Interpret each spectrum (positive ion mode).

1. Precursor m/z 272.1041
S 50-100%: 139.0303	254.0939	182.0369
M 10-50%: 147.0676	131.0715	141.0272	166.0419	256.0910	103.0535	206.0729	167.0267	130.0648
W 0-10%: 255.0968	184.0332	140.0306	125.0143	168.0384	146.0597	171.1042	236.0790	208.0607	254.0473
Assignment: C13H19ClNO3+; most likely C13H18ClNO3 as [M+H]+. No structure assigned. Estimated probability 0.98. RT = 2.6 min.
Candidates for C13H18ClNO3 [M+H]+, with the chance of each: 2-(3-chlorophenyl)-4-hydroxy-3,5,5-trimethylmorpholin-2-ol, CC1N(O)C(C)(C)COC1(O)c1cccc(Cl)c1 (13%); CC(NC(C)(CO)CO)C(=O)c1cccc(Cl)c1 (in silico) (4%); none of these (83%)
Peak assignments: 103.0535 C8H7+; 125.0143 C7H6Cl+; 130.0648 C9H8N+; 131.0715 C6H11O3+; 139.0303 C8H8Cl+; 146.0597 C9H8NO+; 166.0419 C9H9ClN+; 167.0267 C9H8ClO+; 182.0369 C9H9ClNO+ (loss of C4H10O2); 206.0729 C12H13ClN+ (loss of CH6O3); 254.0939 C13H17ClNO2+ (loss of H2O)

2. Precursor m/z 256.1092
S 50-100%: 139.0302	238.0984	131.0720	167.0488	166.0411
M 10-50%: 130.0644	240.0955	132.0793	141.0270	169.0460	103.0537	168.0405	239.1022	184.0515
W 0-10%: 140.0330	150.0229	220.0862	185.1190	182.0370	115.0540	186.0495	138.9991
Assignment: C13H18ClNO2, [M+H]+: Radafaxine or an isomer (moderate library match). CC1NC(C)(C)COC1(O)c1cccc(Cl)c1. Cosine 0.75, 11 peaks. RT = 3.0 min.
Peak assignments: 103.0537 C8H7+; 115.0540 C9H7+; 130.0644 C9H8N+; 132.0793 C9H10N+; 139.0302 C8H8Cl+; 166.0411 C9H9ClN+ (loss of C4H10O2); 182.0370 C9H9ClNO+ (loss of C4H10O); 184.0515 C9H11ClNO+ (loss of C4H8O); 220.0862 C13H15ClN+ (loss of 2 H2O); 238.0984 C13H17ClNO+ (loss of H2O)

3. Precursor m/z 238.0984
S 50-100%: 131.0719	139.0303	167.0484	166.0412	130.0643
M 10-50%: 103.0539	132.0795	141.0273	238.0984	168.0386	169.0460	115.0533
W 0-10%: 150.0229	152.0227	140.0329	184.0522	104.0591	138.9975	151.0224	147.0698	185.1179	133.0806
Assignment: Ion formula C13H17ClNO+; adduct and structure open. Estimated probability 1.00. Co-elutes with scan 2, which gives this ion as a fragment: possibly formed in the source. RT = 3.0 min.
Peak assignments: 103.0539 C8H7+; 115.0533 C9H7+; 130.0643 C9H8N+; 132.0795 C9H10N+; 139.0303 C8H8Cl+ (loss of C5H9NO); 166.0412 C9H9ClN+ (loss of C4H8O); 184.0522 C9H11ClNO+ (loss of C4H6); 238.0984 precursor

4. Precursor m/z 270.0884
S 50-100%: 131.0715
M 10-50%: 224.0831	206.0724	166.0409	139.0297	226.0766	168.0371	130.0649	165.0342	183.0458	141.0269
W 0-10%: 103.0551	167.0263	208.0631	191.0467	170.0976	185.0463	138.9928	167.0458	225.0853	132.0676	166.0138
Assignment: C13H17ClNO3+; most likely C13H16ClNO3 as [M+H]+. No structure assigned. Estimated probability 0.97. RT = 3.1 min.
Candidates for C13H16ClNO3 [M+H]+, with the chance of each: 2-[[1-(4-chlorophenyl)-1-oxopropan-2-yl]amino]butanoic acid, CCC(NC(C)C(=O)c1ccc(Cl)cc1)C(=O)O (9%); CC(NC(C)(C)C(=O)O)C(=O)c1ccc(Cl)cc1 (in silico) (5%); CC(NC(C)(C)C(=O)O)C(=O)c1cccc(Cl)c1 (in silico) (5%); none of these (81%)
Peak assignments: 103.0551 C8H7+; 130.0649 C9H8N+; 131.0715 C6H11O3+; 138.9928 C7H4ClO+; 139.0297 C8H8Cl+; 166.0409 C9H9ClN+; 167.0263 C9H8ClO+; 170.0976 C12H12N+ (loss of CH5ClO3); 191.0467 C8H12ClO3+ (loss of C5H5N); 206.0724 C12H13ClN+ (loss of CH2O2 + H2O); 224.0831 C12H15ClNO+ (loss of CH2O2)

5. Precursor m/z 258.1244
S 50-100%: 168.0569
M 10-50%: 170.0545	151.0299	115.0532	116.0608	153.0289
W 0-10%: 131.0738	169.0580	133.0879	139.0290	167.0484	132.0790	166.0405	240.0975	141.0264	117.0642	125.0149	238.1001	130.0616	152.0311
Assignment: C13H21ClNO2+; most likely C13H20ClNO2 as [M+H]+. No structure assigned. Estimated probability 0.94. RT = 3.2 min.
Candidates for C13H20ClNO2 [M+H]+, with the chance of each: CC(NC(C)(C)CO)C(O)c1cccc(Cl)c1 (39%); none of these (61%)
Peak assignments: 115.0532 C9H7+; 139.0290 C8H8Cl+; 168.0569 C9H11ClN+ (loss of C4H10O2)

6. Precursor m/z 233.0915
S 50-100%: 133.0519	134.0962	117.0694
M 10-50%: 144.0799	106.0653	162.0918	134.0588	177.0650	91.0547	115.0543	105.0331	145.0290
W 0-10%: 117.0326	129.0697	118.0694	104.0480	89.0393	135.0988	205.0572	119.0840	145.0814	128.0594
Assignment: [M+H]+ of C12H12N2O3. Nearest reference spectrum Phenobarbital, CCC1(c2ccccc2)C(=O)NC(=O)NC1=O; the fit is partial, so an isomer is as likely. RT = 3.4 min.
Peak assignments: 89.0393 C7H5+; 91.0547 C7H7+; 104.0480 C7H6N+; 105.0331 C7H5O+; 106.0653 C7H8N+; 115.0543 C9H7+; 117.0326 C8H5O+; 117.0694 C9H9+; 119.0840 C9H11+; 129.0697 C10H9+; 134.0588 C8H8NO+ (loss of C4H5NO2); 134.0962 C9H12N+ (loss of C3HNO3); 144.0799 C10H10N+ (loss of C2H3NO3); 145.0290 C9H5O2+ (loss of C3H8N2O); 162.0918 C10H12NO+ (loss of C2HNO2); 177.0650 C9H9N2O2+ (loss of C3H4O)

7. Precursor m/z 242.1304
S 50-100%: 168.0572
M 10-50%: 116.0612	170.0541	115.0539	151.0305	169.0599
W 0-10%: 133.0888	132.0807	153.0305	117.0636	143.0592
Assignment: [M+H]+ of C13H20ClNO: threo-Dihydrobupropion, CC(NC(C)(C)C)C(O)c1cccc(Cl)c1. Estimated probability 0.96. RT = 3.5 min.
Candidates for C13H20ClNO [M+H]+, with the chance of each: threo-Dihydrobupropion, CC(NC(C)(C)C)C(O)c1cccc(Cl)c1 (96%); none of these (4%)
Peak assignments: 115.0539 C9H7+; 132.0807 C9H10N+; 168.0572 C9H11ClN+ (loss of C4H10O)

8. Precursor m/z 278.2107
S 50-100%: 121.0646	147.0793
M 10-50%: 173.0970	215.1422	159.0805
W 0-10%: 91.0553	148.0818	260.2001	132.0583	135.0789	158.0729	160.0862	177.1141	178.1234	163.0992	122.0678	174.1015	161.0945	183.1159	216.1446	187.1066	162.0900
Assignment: Neutral formula C17H27NO2 ([M+H]+); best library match Venlafaxine, SMILES COc1ccc(C(CN(C)C)C2(O)CCCCC2)cc1. RT = 3.6 min.
Peak assignments: 121.0646 C8H9O+; 135.0789 C9H11O+; 147.0793 C10H11O+; 161.0945 C11H13O+; 162.0900 C10H12NO+; 178.1234 C11H16NO+; 183.1159 C14H15+ (loss of C3H13NO2); 215.1422 C15H19O+ (loss of C2H9NO); 260.2001 C17H26NO+ (loss of H2O)

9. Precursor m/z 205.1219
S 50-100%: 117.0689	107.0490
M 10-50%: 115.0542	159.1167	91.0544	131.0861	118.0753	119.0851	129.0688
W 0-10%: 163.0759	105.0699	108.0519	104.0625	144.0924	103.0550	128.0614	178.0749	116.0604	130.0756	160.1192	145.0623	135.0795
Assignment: [M+H-H2O]+ of C13H18O3: 2-Hydroxyibuprofen, CC(C(=O)O)c1ccc(CC(C)(C)O)cc1. Estimated probability 0.90. RT = 3.9 min.
Candidates for C13H18O3 [M+H-H2O]+, with the chance of each: 2-Hydroxyibuprofen, CC(C(=O)O)c1ccc(CC(C)(C)O)cc1 (90%); none of these (10%)
Peak assignments: 91.0544 C7H7+ benzyl/tropylium; 103.0550 C8H7+; 105.0699 C8H9+; 107.0490 C7H7O+ (loss of C6H10O); 115.0542 C9H7+ (loss of C4H10O2); 117.0689 C9H9+ (loss of C4H8O2); 119.0851 C9H11+ (loss of C4H6O2); 129.0688 C10H9+ (loss of C3H8O2); 131.0861 C10H11+ (loss of C3H6O2); 159.1167 C12H15+ (loss of CH2O2); 163.0759 C10H11O2+ (loss of C3H6)

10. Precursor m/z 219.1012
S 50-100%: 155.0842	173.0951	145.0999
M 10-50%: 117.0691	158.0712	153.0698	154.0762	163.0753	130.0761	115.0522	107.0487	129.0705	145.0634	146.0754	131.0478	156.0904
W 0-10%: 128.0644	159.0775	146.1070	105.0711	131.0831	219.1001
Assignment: Ion formula C13H15O3+; adduct and structure open. Estimated probability 1.00. RT = 4.0 min.
Peak assignments: 105.0711 C8H9+; 107.0487 C7H7O+; 115.0522 C9H7+; 117.0691 C9H9+; 129.0705 C10H9+ (loss of C3H6O3); 131.0478 C9H7O+ (loss of C4H8O2); 145.0634 C10H9O+ (loss of C3H6O2); 145.0999 C11H13+ (loss of C2H2O3); 153.0698 C12H9+ (loss of CH6O3); 155.0842 C12H11+ (loss of CH2O2 + H2O); 163.0753 C10H11O2+ (loss of C3H4O); 173.0951 C12H13O+ (loss of CH2O2); 219.1001 precursor

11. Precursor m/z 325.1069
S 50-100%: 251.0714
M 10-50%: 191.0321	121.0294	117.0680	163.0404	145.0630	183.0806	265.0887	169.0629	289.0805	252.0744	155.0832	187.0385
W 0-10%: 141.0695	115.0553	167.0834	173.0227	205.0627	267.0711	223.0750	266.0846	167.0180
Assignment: C19H17O5+; most likely C19H16O5 as [M+H]+. No structure assigned. Estimated probability 0.96. RT = 4.4 min.
Candidates for C19H16O5 [M+H]+, with the chance of each: R-10-Hydroxywarfarin, CC(=O)C(O)C(c1ccccc1)c1c(O)c2ccccc2oc1=O (30%); methyl 3-(4-hydroxy-2-oxochromen-3-yl)-3-phenylpropanoate, COC(=O)CC(c1ccccc1)c1c(O)c2ccccc2oc1=O (17%); 4-hydroxy-3-(4-hydroxy-3-oxo-1-phenylbutyl)chromen-2-one, O=C(CO)CC(c1ccccc1)c1c(O)c2ccccc2oc1=O (in silico) (3%); none of these (50%)
Peak assignments: 115.0553 C9H7+; 117.0680 C9H9+; 121.0294 C7H5O2+; 141.0695 C11H9+; 145.0630 C10H9O+; 163.0404 C9H7O3+; 167.0834 C13H11+; 169.0629 C12H9O+; 183.0806 C13H11O+; 187.0385 C11H7O3+; 191.0321 C10H7O4+; 205.0627 C15H9O+; 223.0750 C15H11O2+; 251.0714 C16H11O3+ (loss of C3H6O2)

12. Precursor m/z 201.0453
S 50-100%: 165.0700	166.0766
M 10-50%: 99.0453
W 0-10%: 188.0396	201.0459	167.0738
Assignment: Ion formula C13H10Cl+; adduct and structure open. Estimated probability 0.99. RT = 4.5 min.
Candidates for C13H11ClO [M+H-H2O]+, with the chance of each: 4-Chlorobenzhydrol, OC(c1ccccc1)c1ccc(Cl)cc1 (41%); (2-chlorophenyl)(phenyl)methanol, OC(c1ccccc1)c1ccccc1Cl (22%); none of these (37%)
Peak assignments: 165.0700 C13H9+ (loss of HCl); 201.0459 precursor

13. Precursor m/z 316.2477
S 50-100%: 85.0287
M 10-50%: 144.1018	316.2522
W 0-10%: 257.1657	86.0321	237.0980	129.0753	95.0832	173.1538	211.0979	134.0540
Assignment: Ion formula C17H34NO4+; adduct and structure open. Class: Fatty Acyls. Estimated probability 1.00. RT = 4.9 min.
Peak assignments: 85.0287 C4H5O2+; 144.1018 C7H14NO2+; 173.1538 C10H21O2+

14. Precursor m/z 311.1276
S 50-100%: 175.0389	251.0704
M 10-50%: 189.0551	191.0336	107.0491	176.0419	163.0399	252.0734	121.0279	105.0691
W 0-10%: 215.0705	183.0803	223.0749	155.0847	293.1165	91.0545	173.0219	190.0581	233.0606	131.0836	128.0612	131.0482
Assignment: Ion formula C19H19O4+; adduct and structure open. Class: Coumarins and derivatives. Estimated probability 1.00. RT = 5.1 min.
Peak assignments: 105.0691 C8H9+; 107.0491 C7H7O+; 121.0279 C7H5O2+; 155.0847 C12H11+; 163.0399 C9H7O3+; 175.0389 C10H7O3+; 183.0803 C13H11O+; 189.0551 C11H9O3+; 191.0336 C10H7O4+; 215.0705 C13H11O3+ (loss of C6H8O); 223.0749 C15H11O2+ (loss of C4H8O2); 251.0704 C16H11O3+ (loss of C3H8O); 293.1165 C19H17O3+ (loss of H2O)

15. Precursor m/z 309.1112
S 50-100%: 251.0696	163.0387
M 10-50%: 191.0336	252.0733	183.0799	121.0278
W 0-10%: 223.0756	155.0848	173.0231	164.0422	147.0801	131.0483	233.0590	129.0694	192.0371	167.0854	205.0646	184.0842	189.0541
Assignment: Ion formula C19H17O4+; adduct and structure open. Estimated probability 1.00. RT = 5.3 min.
Peak assignments: 121.0278 C7H5O2+; 147.0801 C10H11O+; 155.0848 C12H11+; 163.0387 C9H7O3+; 183.0799 C13H11O+; 191.0336 C10H7O4+; 223.0756 C15H11O2+ (loss of C4H6O2); 251.0696 C16H11O3+ (loss of C3H6O)

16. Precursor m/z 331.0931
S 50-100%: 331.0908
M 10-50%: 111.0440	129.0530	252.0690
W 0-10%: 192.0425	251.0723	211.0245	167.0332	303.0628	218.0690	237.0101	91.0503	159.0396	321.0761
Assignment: C19H16NaO4+; most likely C19H16O4 as [M+Na]+. No structure assigned. Another ion of the same compound would help confirm this. Estimated probability 0.93. RT = 5.3 min.
Peak assignments: 111.0440 C6H7O2+; 159.0396 C8H8NaO2+; 251.0723 C16H11O3+ (loss of C3H5NaO); 303.0628 C17H12NaO4+ (loss of C2H4); 331.0908 precursor

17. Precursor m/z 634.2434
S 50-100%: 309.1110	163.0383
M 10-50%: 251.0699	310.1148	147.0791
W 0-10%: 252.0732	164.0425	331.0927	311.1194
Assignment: C38H36NO8+; most likely C19H16O4 as [2M+NH4]+. No structure assigned. Another ion of the same compound would help confirm this. Estimated probability 0.93. RT = 5.3 min.
Peak assignments: 147.0791 C10H11O+; 163.0383 C9H7O3+; 251.0699 C16H11O3+; 309.1110 C19H17O4+; 331.0927 C21H15O4+

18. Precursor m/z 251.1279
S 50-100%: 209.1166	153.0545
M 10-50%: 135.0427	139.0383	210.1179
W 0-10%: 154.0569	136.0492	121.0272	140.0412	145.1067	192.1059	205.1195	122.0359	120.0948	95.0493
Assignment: C14H19O4+; most likely C14H18O4 as [M+H]+. No structure assigned. Estimated probability 0.79. RT = 5.4 min.
Peak assignments: 121.0272 C7H5O2+; 135.0427 C8H7O2+; 139.0383 C7H7O3+; 153.0545 C8H9O3+ (loss of C6H10O); 209.1166 C12H17O3+ (loss of C2H2O)

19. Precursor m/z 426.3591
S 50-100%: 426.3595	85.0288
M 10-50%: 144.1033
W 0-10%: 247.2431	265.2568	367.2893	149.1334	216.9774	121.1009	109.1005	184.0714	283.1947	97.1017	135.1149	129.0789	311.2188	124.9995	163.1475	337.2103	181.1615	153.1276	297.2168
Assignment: Ion formula C25H48NO4+; adduct and structure open. Estimated probability 0.96. RT = 6.9 min.
Peak assignments: 85.0288 C4H5O2+; 97.1017 C7H13+; 109.1005 C8H13+; 121.1009 C9H13+; 135.1149 C10H15+; 144.1033 C7H14NO2+; 149.1334 C11H17+; 153.1276 C10H17O+; 163.1475 C12H19+; 247.2431 C18H31+; 311.2188 C18H31O4+; 426.3595 precursor

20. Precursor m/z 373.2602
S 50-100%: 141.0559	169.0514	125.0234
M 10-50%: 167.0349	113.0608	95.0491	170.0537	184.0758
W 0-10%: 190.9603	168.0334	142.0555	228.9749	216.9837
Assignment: C20H37O6+; most likely C20H36O6 as [M+H]+. No structure assigned. Estimated probability 0.95. RT = 7.0 min.
Peak assignments: 95.0491 C6H7O+; 113.0608 C6H9O2+; 125.0234 C6H5O3+; 141.0559 C7H9O3+; 167.0349 C8H7O4+

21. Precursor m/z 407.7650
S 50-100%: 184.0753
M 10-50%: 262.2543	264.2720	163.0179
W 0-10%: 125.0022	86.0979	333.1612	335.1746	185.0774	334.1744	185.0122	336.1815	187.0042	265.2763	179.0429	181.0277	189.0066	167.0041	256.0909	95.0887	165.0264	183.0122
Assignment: No annotation. RT = 7.2 min

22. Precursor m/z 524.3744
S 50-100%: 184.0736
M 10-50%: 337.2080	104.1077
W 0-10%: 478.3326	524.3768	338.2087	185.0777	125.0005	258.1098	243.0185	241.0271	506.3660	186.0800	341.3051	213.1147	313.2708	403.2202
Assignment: Ion formula C26H55NO7P+; adduct and structure open. Estimated probability 1.00. RT = 7.7 min.
Peak assignments: 104.1077 C5H14NO+; 125.0005 C2H6O4P+; 478.3326 C24H49NO6P+ (loss of C2H6O)

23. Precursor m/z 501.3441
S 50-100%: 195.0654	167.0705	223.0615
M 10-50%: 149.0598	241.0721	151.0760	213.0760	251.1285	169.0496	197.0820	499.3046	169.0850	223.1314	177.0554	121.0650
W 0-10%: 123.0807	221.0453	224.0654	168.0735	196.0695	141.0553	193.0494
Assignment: Ion formula C27H49O8+; adduct and structure open. Another ion of the same compound would help confirm this. Estimated probability 0.92. RT = 8.3 min.
Peak assignments: 121.0650 C8H9O+; 123.0807 C8H11O+; 141.0553 C7H9O3+; 149.0598 C9H9O2+; 151.0760 C9H11O2+; 167.0705 C9H11O3+; 169.0496 C8H9O4+; 169.0850 C9H13O3+; 177.0554 C10H9O3+; 193.0494 C10H9O4+; 195.0654 C10H11O4+; 197.0820 C10H13O4+; 213.0760 C10H13O5+; 221.0453 C11H9O5+; 223.0615 C11H11O5+; 223.1314 C13H19O3+; 241.0721 C11H13O6+; 251.1285 C14H19O4+

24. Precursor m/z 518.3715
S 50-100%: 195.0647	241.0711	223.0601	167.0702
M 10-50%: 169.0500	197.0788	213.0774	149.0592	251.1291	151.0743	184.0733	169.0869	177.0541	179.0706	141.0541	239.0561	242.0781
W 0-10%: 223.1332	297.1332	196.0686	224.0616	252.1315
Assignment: C27H52NO8+; most likely C27H48O8 as [M+NH4]+. No structure assigned. Estimated probability 0.95. RT = 8.3 min.
Peak assignments: 141.0541 C7H9O3+; 149.0592 C9H9O2+; 151.0743 C9H11O2+; 167.0702 C9H11O3+; 169.0500 C8H9O4+; 169.0869 C9H13O3+; 177.0541 C10H9O3+; 179.0706 C10H11O3+; 195.0647 C10H11O4+; 197.0788 C10H13O4+; 213.0774 C10H13O5+; 223.0601 C11H11O5+; 223.1332 C13H19O3+; 239.0561 C11H11O6+; 241.0711 C11H13O6+; 251.1291 C14H19O4+

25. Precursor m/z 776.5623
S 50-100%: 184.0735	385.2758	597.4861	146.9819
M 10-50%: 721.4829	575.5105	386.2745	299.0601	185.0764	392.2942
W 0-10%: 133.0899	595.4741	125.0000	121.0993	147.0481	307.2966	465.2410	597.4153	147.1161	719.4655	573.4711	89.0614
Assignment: Ion formula C45H79NO7P+; adduct and structure open. Estimated probability 0.94. RT = 10.0 min.
Peak assignments: 121.0993 C9H13+; 125.0000 C2H6O4P+; 147.1161 C11H15+; 307.2966 C21H39O+; 465.2410 C25H38O6P+

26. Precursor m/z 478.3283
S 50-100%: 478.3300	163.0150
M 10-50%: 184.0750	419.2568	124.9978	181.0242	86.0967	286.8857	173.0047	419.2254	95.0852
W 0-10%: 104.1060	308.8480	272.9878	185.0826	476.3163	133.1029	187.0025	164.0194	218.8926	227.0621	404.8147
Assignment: Ion formula C24H49NO6P+; adduct and structure open. Estimated probability 0.94. RT = 12.2 min.
Peak assignments: 86.0967 C5H12N+; 95.0852 C7H11+; 104.1060 C5H14NO+; 124.9978 C2H6O4P+; 163.0150 C5H8O4P+; 181.0242 C5H10O5P+; 419.2568 C21H40O6P+ (loss of C3H9N); 478.3300 precursor

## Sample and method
Organism: Homo sapiens
Mass spectrometer: maXis
Sample metadata: material: plasma
Dataset: S aureus infection biomarkers
